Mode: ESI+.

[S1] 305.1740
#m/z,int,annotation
81.0699,0.115,C6H9+
93.0697,0.109,C7H9+
95.0854,0.143,C7H11+
107.0489,1.000,C7H7O+ (C11H18O3 lost)
107.0853,0.145,C8H11+ (C10H14O4 lost)
109.0646,0.113,C7H9O+ (C11H16O3 lost)
109.1011,0.121,C8H13+ (C10H12O4 lost)
113.0959,0.139,C7H13O+ (C11H12O3 lost)
119.0853,0.104,C9H11+ (C9H14O4 lost)
121.1009,0.136,
123.0801,0.154,C8H11O+ (C10H14O3 lost)
133.1010,0.104,
139.1114,0.143,C9H15O+ (C9H10O3 lost)
141.0908,0.140,C8H13O2+ (C10H12O2 lost)
145.1008,0.103,
149.0959,0.103,C10H13O+ (C8H12O3 lost)
157.1008,0.094,C12H13+ (C6H12O4 lost)
159.1166,0.092,
161.0957,0.115,C11H13O+ (C7H12O3 lost)
165.0544,0.135,C9H9O3+ (C9H16O lost)
181.1219,0.102,C11H17O2+ (C7H8O2 lost)
241.1586,0.104,C17H21O+ (CH2O2 + H2O lost)
245.1530,0.109,C16H21O2+ (C2H4O2 lost)
259.1690,0.120,C17H23O2+ (CH2O2 lost)
269.1538,0.122,C18H21O2+ (2 H2O lost)
287.1281,0.167,
287.1636,0.453,C18H23O3+ (H2O lost)
305.1737,0.625,C18H25O4+ precursor
Best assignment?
The ion is C18H25O4+. Estimated probability 0.96. Elutes at 6.7 min.

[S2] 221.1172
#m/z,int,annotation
81.0699,0.148,C6H9+ (C7H8O3 lost)
83.0491,0.143,C5H7O+ (C8H10O2 lost)
85.0283,0.371,C4H5O2+ (C9H12O lost)
93.0697,0.094,C7H9+ (C6H8O3 lost)
95.0853,0.083,C7H11+ (C6H6O3 lost)
105.0697,0.118,C8H9+ (C5H8O3 lost)
107.0853,0.153,C8H11+ (C5H6O3 lost)
109.1010,0.081,C8H13+ (C5H4O3 lost)
119.0853,0.178,C9H11+ (C4H6O3 lost)
121.1009,0.061,
133.1009,0.165,
135.1165,0.269,C10H15+ (C3H2O3 lost)
137.0958,0.271,C9H13O+ (C4H4O2 lost)
145.1010,0.055,
147.1165,0.127,
161.0959,1.000,C11H13O+ (C2H4O2 lost)
161.1320,0.133,
163.0751,0.162,C10H11O2+ (C3H6O lost)
163.1114,0.072,C11H15O+ (C2H2O2 lost)
165.0543,0.542,C9H9O3+ (C4H8 lost)
175.1115,0.109,C12H15O+ (CH2O2 lost)
175.1477,0.064,
179.1063,0.065,C11H15O2+ (C2H2O lost)
203.0709,0.060,
203.1062,0.605,C13H15O2+ (H2O lost)
203.1422,0.078,
203.1790,0.087,
221.1168,0.357,C13H17O3+ precursor
Annotation?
The ion is C13H17O3+. Estimated probability 1.00. Elutes at 6.5 min.

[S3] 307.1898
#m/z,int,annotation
81.0699,0.040,
95.0490,0.194,C6H7O+
95.0853,0.032,
97.0646,0.022,
107.0854,0.025,
109.0647,0.025,
111.0439,0.034,
115.0752,0.076,C6H11O2+ (C12H16O2 lost)
119.0853,0.023,
121.1010,0.021,
133.1010,0.022,
139.0387,1.000,C7H7O3+ (C11H20O lost)
149.0959,0.020,
151.0751,0.028,
153.0545,0.023,
171.0650,0.036,
183.0649,0.348,C9H11O4+ (C9H16 lost)
197.0803,0.023,
239.1268,0.023,
243.1380,0.022,
271.1685,0.022,
289.1424,0.030,
289.1785,0.033,
307.1887,0.221,C18H27O4+ precursor
What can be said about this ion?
Ion formula probably C18H27O4+. Estimated probability 0.82. Elutes at 6.5 min.

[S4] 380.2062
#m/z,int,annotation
81.0699,0.065,C6H9+
93.0698,0.137,C7H9+
95.0853,0.082,C7H11+
97.0647,0.218,C6H9O+
105.0698,0.072,C8H9+
111.0804,0.060,C7H11O+
115.0752,1.000,C6H11O2+
119.0854,0.057,C9H11+
131.0853,0.053,C10H11+
139.0751,0.306,C8H11O2+
143.0853,0.056,C11H11+
145.1010,0.057,
173.1323,0.054,C13H17+
183.1168,0.055,C14H15+ (C6H15NO6 lost)
189.0908,0.104,C12H13O2+ (C8H17NO4 lost)
201.1271,0.053,C14H17O+ (C6H13NO5 lost)
219.1377,0.672,C14H19O2+ (C6H11NO4 lost)
269.1526,0.080,C18H21O2+ (C2H9NO4 lost)
281.1528,0.223,C19H21O2+ (CH9NO4 lost)
297.1477,0.318,C19H21O3+ (CH9NO3 lost)
299.1633,0.174,C19H23O3+ (CH7NO3 lost)
309.1477,0.253,C20H21O3+ (H9NO3 lost)
315.1581,0.189,C19H23O4+ (CH7NO2 lost)
317.1744,0.095,C19H25O4+ (CH5NO2 lost)
327.1587,0.356,C20H23O4+ (2 H2O + NH3 lost)
345.1324,0.058,
345.1695,0.249,C20H25O5+ (H2O + NH3 lost)
363.1799,0.140,C20H27O6+ (NH3 lost)
What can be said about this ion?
C20H30NO6+; most likely C20H26O6 as [M+NH4]+. No structure assigned. Estimated probability 0.93. Elutes at 6.6 min.
Possible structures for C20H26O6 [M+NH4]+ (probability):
Enmein, C=C1C(=O)C23CC1CCC2C12COC(O)C1C(C)(C)C(O)CC2OC3=O, p=18%
CC1CC2OC(=O)C3(C)C(=O)CCC(C)(C23)C1(O)CCC1C=COC1=O, p=4%
other, p=78%

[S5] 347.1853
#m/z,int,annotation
81.0698,0.290,C6H9+
93.0698,0.276,C7H9+
95.0853,0.316,C7H11+
105.0696,0.218,C8H9+
107.0852,0.293,C8H11+
109.1010,0.432,C8H13+
119.0853,0.274,C9H11+
121.1011,0.189,
131.0852,0.211,C10H11+
133.1009,0.171,
135.0801,0.181,C9H11O+
145.1009,0.283,
147.1167,0.166,
157.1012,0.212,C12H13+ (C8H14O5 lost)
159.1165,0.220,
161.0960,0.157,C11H13O+ (C9H14O4 lost)
171.1165,0.172,C13H15+ (C7H12O5 lost)
187.1478,0.355,C14H19+ (C6H8O5 lost)
255.1737,0.194,C18H23O+ (C2H4O4 lost)
265.1580,0.157,C19H21O+ (CH6O4 lost)
283.1330,0.171,C18H19O3+ (C2H8O2 lost)
283.1687,0.473,C19H23O2+ (CH2O2 + H2O lost)
301.1791,0.342,C19H25O3+ (CH2O2 lost)
311.1269,0.193,
311.1636,0.392,C20H23O3+ (2 H2O lost)
329.1369,0.231,
329.1745,0.696,C20H25O4+ (H2O lost)
347.1840,1.000,C20H27O5+ precursor
Best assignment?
The ion is C20H27O5+. Estimated probability 1.00. Elutes at 6.7 min.

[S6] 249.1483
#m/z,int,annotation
81.0699,0.124,C6H9+ (C9H12O3 lost)
93.0698,0.134,C7H9+ (C8H12O3 lost)
95.0854,0.139,C7H11+ (C8H10O3 lost)
105.0698,0.185,C8H9+ (C7H12O3 lost)
107.0854,0.159,C8H11+ (C7H10O3 lost)
119.0854,0.220,C9H11+ (C6H10O3 lost)
131.0854,0.144,C10H11+ (C5H10O3 lost)
133.1010,0.170,
143.0853,0.149,C11H11+ (C4H10O3 lost)
145.1010,0.225,
147.0802,0.128,C10H11O+ (C5H10O2 lost)
147.1166,0.129,
157.1010,0.172,C12H13+ (C3H8O3 lost)
159.1167,0.137,
161.0960,0.168,C11H13O+ (C4H8O2 lost)
161.1323,0.130,C12H17+ (C3H4O3 lost)
171.1165,0.148,C13H15+ (C2H6O3 lost)
175.1113,0.145,C12H15O+ (C3H6O2 lost)
185.1322,0.286,C14H17+ (CH2O2 + H2O lost)
189.0908,0.172,C12H13O2+ (C3H8O lost)
189.1270,0.246,C13H17O+ (C2H4O2 lost)
191.1062,0.166,C12H15O2+ (C3H6O lost)
203.1064,0.147,C13H15O2+ (C2H6O lost)
203.1428,0.316,C14H19O+ (CH2O2 lost)
213.1270,0.234,C15H17O+ (2 H2O lost)
231.1020,0.260,
231.1378,0.602,C15H19O2+ (H2O lost)
249.1478,1.000,C15H21O3+ precursor
Which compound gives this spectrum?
The ion is C15H21O3+. Class: Prenol lipids. Estimated probability 1.00. Elutes at 6.6 min.

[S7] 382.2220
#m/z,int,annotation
81.0699,0.110,C6H9+
93.0697,0.096,C7H9+
95.0854,0.225,C7H11+
97.0647,0.107,C6H9O+
105.0696,0.104,C8H9+
107.0853,0.105,C8H11+
109.1010,0.418,C8H13+
115.0752,0.213,C6H11O2+
119.0854,0.114,C9H11+
131.0853,0.118,C10H11+
133.1009,0.083,
145.1009,0.117,
157.1008,0.083,C12H13+
159.1165,0.113,
187.1478,0.566,C14H19+ (C6H13NO6 lost)
215.1427,0.089,C15H19O+ (C5H13NO5 lost)
233.1532,0.241,C15H21O2+ (C5H11NO4 lost)
237.1635,0.160,C18H21+ (C2H11NO6 lost)
255.1736,0.296,C18H23O+ (C2H9NO5 lost)
257.1530,0.173,C17H21O2+ (C3H11NO4 lost)
265.1591,0.092,
283.1682,0.506,C19H23O2+ (CH9NO4 lost)
301.1783,0.470,C19H25O3+ (CH7NO3 lost)
311.1632,0.358,C20H23O3+ (H9NO3 lost)
329.1738,0.613,C20H25O4+ (2 H2O + NH3 lost)
347.1483,0.099,
347.1847,1.000,C20H27O5+ (H2O + NH3 lost)
365.1953,0.303,C20H29O6+ (NH3 lost)
Identity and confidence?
C20H32NO6+; most likely C20H28O6 as [M+NH4]+. No structure assigned. Estimated probability 0.99. Elutes at 6.7 min.

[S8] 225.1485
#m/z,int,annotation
81.0699,0.081,C6H9+ (C7H12O3 lost)
85.0647,0.076,C5H9O+ (C8H12O2 lost)
93.0698,0.072,C7H9+ (C6H12O3 lost)
95.0490,0.072,C6H7O+ (C7H14O2 lost)
95.0854,0.093,C7H11+ (C6H10O3 lost)
97.0647,0.084,C6H9O+ (C7H12O2 lost)
99.0440,0.116,C5H7O2+ (C8H14O lost)
105.0697,0.099,C8H9+ (C5H12O3 lost)
107.0854,0.140,C8H11+ (C5H10O3 lost)
109.0646,0.080,C7H9O+ (C6H12O2 lost)
109.1010,0.472,C8H13+ (C5H8O3 lost)
119.0854,0.137,C9H11+ (C4H10O3 lost)
121.1010,1.000,
123.0802,0.111,C8H11O+ (C5H10O2 lost)
133.1009,0.084,
137.0959,0.066,C9H13O+ (C4H8O2 lost)
139.0387,0.392,C7H7O3+ (C6H14 lost)
147.1166,0.127,
149.0959,0.167,C10H13O+ (C3H8O2 lost)
161.1323,0.238,C12H17+ (CH2O2 + H2O lost)
165.0545,0.078,
165.0909,0.077,C10H13O2+ (C3H8O lost)
165.1272,0.091,C11H17O+ (C2H4O2 lost)
179.1066,0.080,C11H15O2+ (C2H6O lost)
179.1428,0.131,C12H19O+ (CH2O2 lost)
189.1271,0.103,C13H17O+ (2 H2O lost)
207.1377,0.571,C13H19O2+ (H2O lost)
225.1479,0.310,C13H21O3+ precursor
What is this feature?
C13H21O3+; most likely C13H20O3 as [M+H]+. No structure assigned. Estimated probability 0.90. Elutes at 6.5 min.
